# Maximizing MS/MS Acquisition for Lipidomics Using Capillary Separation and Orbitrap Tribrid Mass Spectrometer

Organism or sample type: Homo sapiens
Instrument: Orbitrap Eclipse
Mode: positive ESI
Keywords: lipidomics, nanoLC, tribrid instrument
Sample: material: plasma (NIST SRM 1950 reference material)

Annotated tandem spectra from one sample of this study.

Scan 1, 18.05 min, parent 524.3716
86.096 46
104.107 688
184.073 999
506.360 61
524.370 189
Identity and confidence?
Fragments are those of a lysophosphatidylcholine. Mass fits LPC 18:0, C26H54NO7P, as [M+H]+.
Assigned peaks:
86.096 = C5H12N+
104.107 = C5H14NO+
184.073 = C5H15NO4P+
506.360 = C26H53NO6P+ (H2O lost)
524.370 = C26H55NO7P+ precursor

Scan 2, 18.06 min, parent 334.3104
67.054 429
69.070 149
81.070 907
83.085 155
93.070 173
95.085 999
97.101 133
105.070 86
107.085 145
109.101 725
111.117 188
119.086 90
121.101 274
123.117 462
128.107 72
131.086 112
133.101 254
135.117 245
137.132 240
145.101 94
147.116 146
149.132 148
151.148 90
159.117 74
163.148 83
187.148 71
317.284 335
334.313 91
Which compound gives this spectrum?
Ion formula C22H40NO+; adduct and structure open. Likely class: Fatty Acyls. Confidence 1.00.
Assigned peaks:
67.054 = C5H7+
69.070 = C5H9+
81.070 = C6H9+
83.085 = C6H11+
93.070 = C7H9+
95.085 = C7H11+
97.101 = C7H13+
105.070 = C8H9+
107.085 = C8H11+
109.101 = C8H13+
111.117 = C8H15+
119.086 = C9H11+
121.101 = C9H13+
123.117 = C9H15+
128.107 = C7H14NO+
131.086 = C10H11+
133.101 = C10H13+
135.117 = C10H15+
137.132 = C10H17+
145.101 = C11H13+
147.116 = C11H15+
149.132 = C11H17+
151.148 = C11H19+
159.117 = C12H15+
163.148 = C12H19+
317.284 = C22H37O+ (NH3 lost)
334.313 = C22H40NO+ precursor

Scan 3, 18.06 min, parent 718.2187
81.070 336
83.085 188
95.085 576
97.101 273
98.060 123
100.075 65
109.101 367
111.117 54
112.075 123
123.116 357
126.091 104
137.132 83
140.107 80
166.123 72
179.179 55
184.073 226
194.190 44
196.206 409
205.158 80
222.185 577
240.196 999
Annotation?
Precursor ion composition C30H40NO19+; no structure assigned.
Assigned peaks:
81.070 = C6H9+
83.085 = C6H11+
95.085 = C7H11+
97.101 = C7H13+
109.101 = C8H13+
111.117 = C8H15+
123.116 = C9H15+
137.132 = C10H17+
166.123 = C10H16NO+
179.179 = C13H23+
184.073 = C9H12O4+•
194.190 = C13H24N+
196.206 = C13H26N+
205.158 = C14H21O+
222.185 = C14H24NO+
240.196 = C14H26NO2+

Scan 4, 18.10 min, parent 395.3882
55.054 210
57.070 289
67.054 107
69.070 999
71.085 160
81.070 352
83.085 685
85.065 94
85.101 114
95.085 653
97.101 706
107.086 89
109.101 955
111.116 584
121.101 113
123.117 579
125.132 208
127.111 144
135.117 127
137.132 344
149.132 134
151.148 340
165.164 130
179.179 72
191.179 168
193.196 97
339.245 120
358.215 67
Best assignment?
Level 3: related to FA 22:1, with +C4H8 (+56.0626 Da). (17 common, 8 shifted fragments) Ion C26H51O2+, neutral C26H50O2. Probably C4H8 more (longer chain); the site is not known. Treat the relationship as a lead only.
Assigned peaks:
55.054 = C4H7+
57.070 = C4H9+
67.054 = C5H7+
69.070 = C5H9+
71.085 = C5H11+
81.070 = C6H9+
83.085 = C6H11+
85.065 = C5H9O+
85.101 = C6H13+
95.085 = C7H11+
97.101 = C7H13+
107.086 = C8H11+
109.101 = C8H13+
111.116 = C8H15+
121.101 = C9H13+
123.117 = C9H15+
125.132 = C9H17+
127.111 = C8H15O+
135.117 = C10H15+
137.132 = C10H17+
149.132 = C11H17+
151.148 = C11H19+
165.164 = C12H21+
179.179 = C13H23+
191.179 = C14H23+

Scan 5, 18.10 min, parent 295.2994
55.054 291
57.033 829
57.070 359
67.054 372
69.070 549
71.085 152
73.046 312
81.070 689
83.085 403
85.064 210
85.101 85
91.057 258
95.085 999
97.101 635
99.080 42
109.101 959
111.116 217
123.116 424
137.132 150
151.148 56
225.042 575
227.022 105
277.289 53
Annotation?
Ion formula C20H39O+; adduct and structure open. Confidence 0.99.
Assigned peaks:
55.054 = C4H7+
57.033 = C3H5O+
57.070 = C4H9+
67.054 = C5H7+
69.070 = C5H9+
71.085 = C5H11+
81.070 = C6H9+
83.085 = C6H11+
85.064 = C5H9O+
85.101 = C6H13+
95.085 = C7H11+
97.101 = C7H13+
99.080 = C6H11O+
109.101 = C8H13+
111.116 = C8H15+
123.116 = C9H15+
137.132 = C10H17+
151.148 = C11H19+
277.289 = C20H37+ (H2O lost)

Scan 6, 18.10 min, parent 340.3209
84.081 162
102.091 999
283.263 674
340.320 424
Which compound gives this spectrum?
Ion formula C21H42NO2+; adduct and structure open. Confidence 0.97.
Assigned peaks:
84.081 = C5H10N+
102.091 = C5H12NO+
283.263 = C18H35O2+ (C3H7N lost)
340.320 = C21H42NO2+ precursor

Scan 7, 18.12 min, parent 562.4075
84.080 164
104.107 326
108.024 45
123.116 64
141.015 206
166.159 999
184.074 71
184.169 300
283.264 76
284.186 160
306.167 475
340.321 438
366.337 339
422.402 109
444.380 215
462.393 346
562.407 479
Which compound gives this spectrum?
C31H57NNaO6+; most likely C31H57NO6 as [M+Na]+. No structure assigned. Likely class: Fatty Acyls. Confidence 0.94.
Assigned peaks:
84.080 = C5H10N+
104.107 = C5H14NO+
123.116 = C9H15+
141.015 = C4H6NaO4+
166.159 = C11H20N+
184.074 = C12H10NO+
184.169 = C11H22NO+
306.167 = C15H25NNaO4+
366.337 = C23H44NO2+
444.380 = C27H51NNaO2+
462.393 = C29H52NO3+
562.407 = C31H57NNaO6+ precursor
Ranked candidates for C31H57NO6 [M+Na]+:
CCCCCCCCCCCCCCCC(=O)OCCN1C(C)(C)CC(OC(=O)CCC(=O)O)CC1(C)C (in silico) (0.19)
none of these (0.81)

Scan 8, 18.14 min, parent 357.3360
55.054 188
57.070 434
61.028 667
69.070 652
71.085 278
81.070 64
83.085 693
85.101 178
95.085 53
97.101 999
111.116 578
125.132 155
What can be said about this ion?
C22H45O3+; most likely C22H44O3 as [M+H]+. No structure assigned. Confidence 0.97.
Assigned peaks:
55.054 = C4H7+
57.070 = C4H9+
61.028 = C2H5O2+
69.070 = C5H9+
71.085 = C5H11+
81.070 = C6H9+
83.085 = C6H11+
85.101 = C6H13+
95.085 = C7H11+
97.101 = C7H13+
111.116 = C8H15+
125.132 = C9H17+
Ranked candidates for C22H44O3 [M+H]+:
20-hydroxyicosyl acetate, CC(=O)OCCCCCCCCCCCCCCCCCCCCO (0.23)
none of these (0.77)

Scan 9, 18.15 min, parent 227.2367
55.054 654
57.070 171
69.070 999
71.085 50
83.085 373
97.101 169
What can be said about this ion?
Ion formula C15H31O+; adduct and structure open. Confidence 1.00.
Assigned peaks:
55.054 = C4H7+
57.070 = C4H9+
69.070 = C5H9+
71.085 = C5H11+
83.085 = C6H11+
97.101 = C7H13+

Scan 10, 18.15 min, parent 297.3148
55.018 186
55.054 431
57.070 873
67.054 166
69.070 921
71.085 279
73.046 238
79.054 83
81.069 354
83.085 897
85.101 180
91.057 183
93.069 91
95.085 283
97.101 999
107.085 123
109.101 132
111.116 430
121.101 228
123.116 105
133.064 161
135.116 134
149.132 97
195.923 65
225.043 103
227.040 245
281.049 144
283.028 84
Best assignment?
Ion formula C20H41O+; adduct and structure open. Confidence 1.00.
Assigned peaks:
55.054 = C4H7+
57.070 = C4H9+
67.054 = C5H7+
69.070 = C5H9+
71.085 = C5H11+
81.069 = C6H9+
83.085 = C6H11+
85.101 = C6H13+
95.085 = C7H11+
97.101 = C7H13+
109.101 = C8H13+
111.116 = C8H15+
123.116 = C9H15+
Ranked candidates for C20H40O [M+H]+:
phytol, CC(=CCO)CCCC(C)CCCC(C)CCCC(C)C (0.30)
none of these (0.70)

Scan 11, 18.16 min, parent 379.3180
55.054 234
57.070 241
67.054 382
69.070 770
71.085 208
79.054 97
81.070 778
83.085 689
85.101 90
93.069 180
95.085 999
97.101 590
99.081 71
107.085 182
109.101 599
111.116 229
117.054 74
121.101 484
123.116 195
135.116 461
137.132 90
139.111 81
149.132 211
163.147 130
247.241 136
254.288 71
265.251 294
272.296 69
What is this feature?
C22H44NaO3+; most likely C22H44O3 as [M+Na]+. No structure assigned. Another ion of the same compound would help confirm this. Confidence 0.91.
Assigned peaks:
55.054 = C4H7+
57.070 = C4H9+
67.054 = C5H7+
69.070 = C5H9+
71.085 = C5H11+
79.054 = C6H7+
81.070 = C6H9+
83.085 = C6H11+
85.101 = C6H13+
93.069 = C7H9+
95.085 = C7H11+
97.101 = C7H13+
99.081 = C6H11O+
107.085 = C8H11+
109.101 = C8H13+
111.116 = C8H15+
117.054 = C5H9O3+
121.101 = C9H13+
123.116 = C9H15+
135.116 = C10H15+
137.132 = C10H17+
139.111 = C9H15O+
149.132 = C11H17+
163.147 = C12H19+
265.251 = C18H33O+

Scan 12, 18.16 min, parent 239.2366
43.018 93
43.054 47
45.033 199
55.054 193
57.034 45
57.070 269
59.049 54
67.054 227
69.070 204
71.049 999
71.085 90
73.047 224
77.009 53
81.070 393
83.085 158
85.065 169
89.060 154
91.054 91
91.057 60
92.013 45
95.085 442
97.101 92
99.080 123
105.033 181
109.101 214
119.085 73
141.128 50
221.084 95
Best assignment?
C16H31O+; most likely C16H30O as [M+H]+. No structure assigned. Confidence 0.92.
Assigned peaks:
43.018 = C2H3O+
43.054 = C3H7+
45.033 = C2H5O+
55.054 = C4H7+
57.034 = C3H5O+
57.070 = C4H9+
59.049 = C3H7O+
67.054 = C5H7+
69.070 = C5H9+
71.049 = C4H7O+
71.085 = C5H11+
81.070 = C6H9+
83.085 = C6H11+
85.065 = C5H9O+
95.085 = C7H11+
97.101 = C7H13+
99.080 = C6H11O+
109.101 = C8H13+
Ranked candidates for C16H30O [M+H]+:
hexadec-3-en-2-one, CCCCCCCCCCCCC=CC(C)=O (0.45)
1,3-Hexadecadien-1-ol, CCCCCCCCCCCCC=CC=CO (0.06)
none of these (0.49)
